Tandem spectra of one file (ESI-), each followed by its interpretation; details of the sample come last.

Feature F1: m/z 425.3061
107.050 | 21 <C7H7O->
109.066 | 7 <C7H9O->
325.254 | 14 <C23H33O->
327.270 | 15 <C23H35O- loss of C5H6O2>
341.249 | 14 <C23H33O2- loss of C5H8O>
361.290 | 7 <C27H37- loss of CH2O2 + H2O>
363.306 | 33 <C27H39- loss of CH2O3>
377.286 | 10 <C27H37O- loss of CH4O2>
381.317 | 57 <C27H41O- loss of CO2>
395.295 | 10 <C27H39O2- loss of CH2O>
425.307 | 100 <C28H41O3- (precursor)>
Call: Ion C28H41O3-, likely [M-H]- of C28H42O3; structure open. Likely class: Steroids and steroid derivatives. Confidence 0.98.

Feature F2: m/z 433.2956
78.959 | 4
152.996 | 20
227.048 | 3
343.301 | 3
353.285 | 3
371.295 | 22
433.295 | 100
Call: No annotation.

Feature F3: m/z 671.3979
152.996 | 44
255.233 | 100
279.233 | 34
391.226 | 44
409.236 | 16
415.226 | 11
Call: Unknown.

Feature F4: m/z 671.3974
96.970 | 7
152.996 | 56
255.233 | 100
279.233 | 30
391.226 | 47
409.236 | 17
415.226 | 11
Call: Unassigned.

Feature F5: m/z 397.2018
113.024 | 2 <C5H5O3->
123.045 | 3 <C7H7O2->
353.214 | 3
355.192 | 9 <C22H27O4- loss of C2H2O>
397.202 | 100 <C24H29O5- (precursor)>
Call: Ion C24H29O5-, likely [M-H]- of C24H30O5; structure open. Confidence 0.99.
